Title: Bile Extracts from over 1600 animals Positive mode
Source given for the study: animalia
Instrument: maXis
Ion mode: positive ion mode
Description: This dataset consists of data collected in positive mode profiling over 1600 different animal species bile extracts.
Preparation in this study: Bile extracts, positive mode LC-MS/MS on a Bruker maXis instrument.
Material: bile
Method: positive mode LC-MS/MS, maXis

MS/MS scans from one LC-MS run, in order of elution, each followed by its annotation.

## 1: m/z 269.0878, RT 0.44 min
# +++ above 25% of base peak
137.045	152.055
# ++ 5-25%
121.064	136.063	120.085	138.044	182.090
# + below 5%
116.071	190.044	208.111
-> Ion C10H13N4O5+, likely [M+H]+ of C10H12N4O5; structure open.
Peak formulas, by exact mass: 190.044 C5H8N3O5+ (loss of C5H5N); 152.055 C4H10NO5+ (loss of C6H3N3); 121.064 C8H9O+ (loss of C2H4N4O4); 116.071 C5H10NO2+ (loss of C5H3N3O3)
Chance of each structure for C10H12N4O5 [M+H]+: Allopurinol riboside, OCC1OC(n2ncc3c(O)ncnc32)C(O)C1O (38%); Inosine, O=c1nc[nH]c2c1ncn2C1OC(CO)C(O)C1O (4%); none of these (58%)

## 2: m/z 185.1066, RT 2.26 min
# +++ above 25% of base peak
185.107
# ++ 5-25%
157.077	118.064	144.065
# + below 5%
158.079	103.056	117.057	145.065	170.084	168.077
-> Ion C12H13N2+, likely [M+H]+ of C12H12N2; structure open. Class: Azoles.
Peak formulas, by exact mass: 185.107 C12H13N2+ precursor; 157.077 C10H9N2+ (loss of C2H4); 118.064 C8H8N+ (loss of C4H5N)
Chance of each structure: 2-phenyl-1,5,6,7-tetrahydropyrrolo[1,2-a]imidazol-4-ium, c1ccc(-c2c[n+]3c([nH]2)CCC3)cc1 as [M+H]+ (12%); 5-phenyl-2-prop-2-enyl-1H-imidazole, C=CCc1ncc(-c2ccccc2)[nH]1 as [M+H]+ (4%); none of these (84%)

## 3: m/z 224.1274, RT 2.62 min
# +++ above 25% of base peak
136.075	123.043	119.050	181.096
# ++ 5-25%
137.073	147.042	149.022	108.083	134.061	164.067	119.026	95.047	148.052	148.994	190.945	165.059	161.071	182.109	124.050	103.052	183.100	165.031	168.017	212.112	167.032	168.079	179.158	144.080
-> The ion is C12H18NO3+.
Peak formulas, by exact mass: 147.042 C9H7O2+ (loss of C3H11NO); 144.080 C10H10N+ (loss of C2H8O3); 136.075 C8H10NO+ (loss of C4H8O2); 134.061 C8H8NO+ (loss of C4H10O2); 123.043 C7H7O2+ (loss of C5H11NO); 119.050 C8H7O+ (loss of C4H11NO2)

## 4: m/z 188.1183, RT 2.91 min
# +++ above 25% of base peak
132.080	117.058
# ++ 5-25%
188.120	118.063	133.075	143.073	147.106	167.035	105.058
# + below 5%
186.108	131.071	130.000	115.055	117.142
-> C11H14N3+ fits the precursor and fragments; [M+H]+ of C11H13N3. Structure not assigned.
Peak formulas, by exact mass: 133.075 C8H9N2+ (loss of C3H5N); 132.080 C9H10N+ (loss of C2H4N2); 115.055 C9H7+ (loss of C2H7N3)

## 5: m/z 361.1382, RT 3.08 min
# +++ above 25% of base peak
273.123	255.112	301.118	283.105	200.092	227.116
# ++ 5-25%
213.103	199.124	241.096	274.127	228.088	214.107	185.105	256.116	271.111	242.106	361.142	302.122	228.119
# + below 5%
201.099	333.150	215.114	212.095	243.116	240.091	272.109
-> Ion C18H21N2O6+, likely [M+H]+ of C18H20N2O6; structure open.
Peak formulas, by exact mass: 361.142 C18H21N2O6+ precursor; 301.118 C16H17N2O4+ (loss of C2H4O2); 283.105 C16H15N2O3+ (loss of C2H6O3); 273.123 C15H17N2O3+ (loss of C3H4O3); 255.112 C15H15N2O2+ (loss of C3H6O4); 241.096 C14H13N2O2+ (loss of C4H8O4); 227.116 C14H15N2O+ (loss of C4H6O5); 213.103 C13H13N2O+ (loss of C5H8O5); 200.092 C9H14NO4+ (loss of C9H7NO2); 199.124 C13H15N2+ (loss of C5H6O6); 185.105 C12H13N2+ (loss of C6H8O6)
Chance of each structure for C18H20N2O6 [M+H]+: CC1=C(CCC(=O)O)C(=Cc2[nH]c(C=O)c(C)c2CCC(=O)O)NC1=O (in silico) (9%); Cc1c(-c2[nH]c(C=O)c(CCC(=O)O)c2C)[nH]c(C=O)c1CCC(=O)O (in silico) (3%); Cc1c(C=O)[nH]c(-c2[nH]c(C=O)c(C)c2CCC(=O)O)c1CCC(=O)O (in silico) (3%); none of these (85%)
